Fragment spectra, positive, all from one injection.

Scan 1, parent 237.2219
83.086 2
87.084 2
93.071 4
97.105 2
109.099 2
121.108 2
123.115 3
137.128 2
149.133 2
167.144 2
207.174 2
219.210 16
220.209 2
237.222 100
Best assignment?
The ion is C16H29O+. May be an in-source fragment. Estimated probability 0.98. tR 7.2 min.
Fragment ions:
83.086 C6H11+
149.133 C11H17+
167.144 C11H19O+
207.174 C14H23O+
219.210 C16H27+
237.222 C16H29O+ precursor

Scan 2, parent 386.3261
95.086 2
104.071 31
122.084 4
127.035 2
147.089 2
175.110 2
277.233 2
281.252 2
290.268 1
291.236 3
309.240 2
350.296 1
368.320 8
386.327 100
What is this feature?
The ion is C22H44NO4+. Estimated probability 0.98. tR 6.2 min.
Fragment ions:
95.086 C7H11+
104.071 C4H10NO2+
290.268 C16H36NO3+
309.240 C19H33O3+
386.327 C22H44NO4+ precursor

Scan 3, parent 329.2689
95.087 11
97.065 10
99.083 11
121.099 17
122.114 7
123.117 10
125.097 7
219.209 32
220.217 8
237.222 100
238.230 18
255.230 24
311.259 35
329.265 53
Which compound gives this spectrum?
C19H37O4+; most likely C19H36O4 as [M+H]+. No structure assigned. Estimated probability 0.86. tR 6.7 min.
Fragment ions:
97.065 C6H9O+
123.117 C9H15+
125.097 C8H13O+
219.209 C16H27+
237.222 C16H29O+
255.230 C16H31O2+
311.259 C19H35O3+
329.265 C19H37O4+ precursor

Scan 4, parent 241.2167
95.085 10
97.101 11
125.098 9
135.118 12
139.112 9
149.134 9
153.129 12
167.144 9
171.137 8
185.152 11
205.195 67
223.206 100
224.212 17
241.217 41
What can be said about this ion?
C15H29O2+; most likely C15H28O2 as [M+H]+. No structure assigned. Estimated probability 0.94. tR 6.9 min.
Fragment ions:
95.085 C7H11+
97.101 C7H13+
139.112 C9H15O+
167.144 C11H19O+
171.137 C10H19O2+
185.152 C11H21O2+
205.195 C15H25+
223.206 C15H27O+
241.217 C15H29O2+ precursor

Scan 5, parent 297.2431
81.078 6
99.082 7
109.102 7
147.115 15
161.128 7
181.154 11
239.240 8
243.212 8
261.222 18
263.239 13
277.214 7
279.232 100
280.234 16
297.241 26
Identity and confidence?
The ion is C18H33O3+. Likely class: Fatty Acyls. Estimated probability 0.99. tR 6.3 min.
Fragment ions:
109.102 C8H13+
147.115 C11H15+
243.212 C18H27+
261.222 C18H29O+
279.232 C18H31O2+
297.241 C18H33O3+ precursor

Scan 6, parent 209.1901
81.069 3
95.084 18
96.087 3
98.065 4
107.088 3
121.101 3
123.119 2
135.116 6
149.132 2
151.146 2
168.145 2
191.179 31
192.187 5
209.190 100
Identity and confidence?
The ion is C14H25O+. Likely class: Fatty Acyls. Estimated probability 1.00. tR 6.6 min.
Fragment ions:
81.069 C6H9+
95.084 C7H11+
121.101 C9H13+
135.116 C10H15+
149.132 C11H17+
191.179 C14H23+
209.190 C14H25O+ precursor

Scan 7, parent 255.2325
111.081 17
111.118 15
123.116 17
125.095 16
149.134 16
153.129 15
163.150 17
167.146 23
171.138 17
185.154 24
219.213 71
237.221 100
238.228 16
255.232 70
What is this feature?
The ion is C16H31O2+. Estimated probability 1.00. tR 7.1 min.
Fragment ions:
111.081 C7H11O+
123.116 C9H15+
125.095 C8H13O+
171.138 C10H19O2+
185.154 C11H21O2+
237.221 C16H29O+
255.232 C16H31O2+ precursor

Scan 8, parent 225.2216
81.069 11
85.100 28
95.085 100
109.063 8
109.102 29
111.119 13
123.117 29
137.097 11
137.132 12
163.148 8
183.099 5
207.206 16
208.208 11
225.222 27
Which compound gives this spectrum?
The ion is C15H29O+. Estimated probability 1.00. tR 7.3 min.
Fragment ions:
81.069 C6H9+
85.100 C6H13+
95.085 C7H11+
109.102 C8H13+
123.117 C9H15+
137.132 C10H17+
163.148 C12H19+
225.222 C15H29O+ precursor

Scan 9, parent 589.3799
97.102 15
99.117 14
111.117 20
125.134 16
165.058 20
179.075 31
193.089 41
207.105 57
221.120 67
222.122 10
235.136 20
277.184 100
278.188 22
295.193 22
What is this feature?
The ion is C28H61O8S2+. Estimated probability 0.96. tR 4.8 min.
Fragment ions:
97.102 C7H13+
99.117 C7H15+
111.117 C8H15+
165.058 C6H13O3S+
179.075 C7H15O3S+
193.089 C8H17O3S+
207.105 C9H19O3S+
221.120 C10H21O3S+
235.136 C11H23O3S+
277.184 C14H29O3S+
295.193 C14H31O4S+

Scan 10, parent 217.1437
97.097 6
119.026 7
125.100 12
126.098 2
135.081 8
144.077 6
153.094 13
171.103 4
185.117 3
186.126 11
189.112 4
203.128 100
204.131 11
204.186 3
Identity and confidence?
C11H21O4+; most likely C11H20O4 as [M+H]+. No structure assigned. Estimated probability 0.97. tR 4.9 min.
Fragment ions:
135.081 C9H11O+
171.103 C9H15O3+
189.112 C9H17O4+
203.128 C10H19O4+
Possible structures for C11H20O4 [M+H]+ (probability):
41% Dimethyl azelate, COC(=O)CCCCCCCC(=O)OC
6% Undecanedioic acid, O=C(O)CCCCCCCCCC(=O)O
4% 10-Methoxy-10-oxodecanoic acid, COC(=O)CCCCCCCCC(=O)O
49% not listed

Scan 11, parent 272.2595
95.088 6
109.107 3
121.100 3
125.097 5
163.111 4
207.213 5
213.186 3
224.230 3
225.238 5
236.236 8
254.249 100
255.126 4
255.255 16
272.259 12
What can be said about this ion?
C16H34NO2+; most likely C16H33NO2 as [M+H]+. No structure assigned. Estimated probability 0.95. tR 5.1 min.
Fragment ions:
236.236 C16H30N+
254.249 C16H32NO+
272.259 C16H34NO2+ precursor

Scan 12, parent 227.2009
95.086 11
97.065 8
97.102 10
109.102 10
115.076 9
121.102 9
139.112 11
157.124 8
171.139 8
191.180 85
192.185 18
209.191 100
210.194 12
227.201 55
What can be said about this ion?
The ion is C14H27O2+. Estimated probability 1.00. tR 6.6 min.
Fragment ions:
95.086 C7H11+
97.065 C6H9O+
97.102 C7H13+
109.102 C8H13+
115.076 C6H11O2+
121.102 C9H13+
139.112 C9H15O+
171.139 C10H19O2+
191.180 C14H23+
209.191 C14H25O+
227.201 C14H27O2+ precursor

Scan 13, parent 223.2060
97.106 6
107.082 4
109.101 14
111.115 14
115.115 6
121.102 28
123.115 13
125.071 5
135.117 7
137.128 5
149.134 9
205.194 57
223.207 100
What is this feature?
C15H27O+; most likely C15H26O as [M+H]+. No structure assigned. Estimated probability 0.91. tR 6.9 min.
Fragment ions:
109.101 C8H13+
111.115 C8H15+
121.102 C9H13+
123.115 C9H15+
135.117 C10H15+
205.194 C15H25+
223.207 C15H27O+ precursor
Possible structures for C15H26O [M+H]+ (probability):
30% alpha-Eudesmol, CC1=CCCC2(C)CCC(C(C)(C)O)CC12
6% 1,10-Di-epcubenol, CC1=CC2C(C(C)C)CCC(C)C2(O)CC1
3% Bisabolol, CC(C)=CCCC(C)(O)C1CC=C(C)CC1
61% not listed

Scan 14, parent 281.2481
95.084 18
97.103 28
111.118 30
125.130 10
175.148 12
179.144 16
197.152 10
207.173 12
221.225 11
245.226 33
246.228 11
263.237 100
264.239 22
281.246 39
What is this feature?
C18H33O2+; most likely C18H32O2 as [M+H]+. No structure assigned. Estimated probability 0.94. tR 7.4 min.
Fragment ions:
111.118 C8H15+
197.152 C12H21O2+
207.173 C14H23O+
221.225 C16H29+
245.226 C18H29+
263.237 C18H31O+
281.246 C18H33O2+ precursor

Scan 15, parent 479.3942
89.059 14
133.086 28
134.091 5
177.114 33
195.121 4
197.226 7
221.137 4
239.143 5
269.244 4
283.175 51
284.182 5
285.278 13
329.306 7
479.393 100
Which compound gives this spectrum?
C26H55O7+; most likely C26H54O7 as [M+H]+. No structure assigned. Likely class: Organooxygen compounds. Estimated probability 0.96. tR 7.4 min.
Fragment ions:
195.121 C8H19O5+
197.226 C14H29+
283.175 C12H27O7+
285.278 C18H37O2+
329.306 C20H41O3+
479.393 C26H55O7+ precursor
Possible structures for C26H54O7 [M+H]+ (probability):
47% 3,6,9,12,15,18-Hexaoxadotriacontan-1-ol, CCCCCCCCCCCCCCOCCOCCOCCOCCOCCOCCO
53% not listed

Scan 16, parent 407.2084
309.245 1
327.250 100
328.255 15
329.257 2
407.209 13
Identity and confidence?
C17H36NaO7S+; most likely C17H36O7S as [M+Na]+. No structure assigned. Estimated probability 0.94. tR 5.5 min.
Fragment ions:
327.250 C17H36NaO4+
407.209 C17H36NaO7S+ precursor
Possible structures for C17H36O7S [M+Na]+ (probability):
46% 2-[2-(2-undecoxyethoxy)ethoxy]ethyl hydrogen sulfate, CCCCCCCCCCCOCCOCCOCCOS(=O)(=O)O
54% not listed

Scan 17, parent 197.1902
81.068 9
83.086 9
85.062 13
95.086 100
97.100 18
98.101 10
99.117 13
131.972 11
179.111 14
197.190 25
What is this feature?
The ion is C13H25O+. Estimated probability 1.00. tR 6.7 min.
Fragment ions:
83.086 C6H11+
95.086 C7H11+
97.100 C7H13+
99.117 C7H15+
197.190 C13H25O+ precursor
Possible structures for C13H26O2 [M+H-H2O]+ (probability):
8% Tridecanoic acid, CCCCCCCCCCCCC(=O)O
7% CCCCCCCCCC(=O)CC(C)O (in silico)
85% not listed

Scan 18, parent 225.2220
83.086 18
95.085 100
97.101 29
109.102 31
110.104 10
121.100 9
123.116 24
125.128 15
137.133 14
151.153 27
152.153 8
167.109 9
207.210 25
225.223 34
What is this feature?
The ion is C15H29O+. Estimated probability 1.00. tR 7.3 min.
Fragment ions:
83.086 C6H11+
95.085 C7H11+
97.101 C7H13+
109.102 C8H13+
121.100 C9H13+
123.116 C9H15+
137.133 C10H17+
207.210 C15H27+
225.223 C15H29O+ precursor

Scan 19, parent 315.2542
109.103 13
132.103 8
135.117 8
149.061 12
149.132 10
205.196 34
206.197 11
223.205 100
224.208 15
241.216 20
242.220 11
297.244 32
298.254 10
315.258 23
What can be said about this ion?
C18H35O4+; most likely C18H34O4 as [M+H]+. No structure assigned. Likely class: Glycerolipids. Estimated probability 0.92. tR 6.4 min.
Fragment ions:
135.117 C10H15+
149.132 C11H17+
205.196 C15H25+
223.205 C15H27O+
241.216 C15H29O2+
297.244 C18H33O3+

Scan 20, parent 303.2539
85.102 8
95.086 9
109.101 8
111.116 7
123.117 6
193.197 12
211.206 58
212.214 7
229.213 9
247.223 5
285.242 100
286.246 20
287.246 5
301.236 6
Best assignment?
Tentative: MG 14:0 (C17H34O4, [M+H]+). tR 6.5 min.
Fragment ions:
95.086 C7H11+
109.101 C8H13+
111.116 C8H15+
123.117 C9H15+
211.206 C14H27O+
285.242 C17H33O3+

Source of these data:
Organism: Homo sapiens
Instrument: maXis
Study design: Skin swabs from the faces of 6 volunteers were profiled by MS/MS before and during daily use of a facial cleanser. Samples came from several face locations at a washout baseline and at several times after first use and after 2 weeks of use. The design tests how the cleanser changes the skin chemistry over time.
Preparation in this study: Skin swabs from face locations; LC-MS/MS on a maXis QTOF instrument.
Sample: treatment: Colgate facial cleanser; time: day 1, 4 hours after first use; material: facial skin swab
Data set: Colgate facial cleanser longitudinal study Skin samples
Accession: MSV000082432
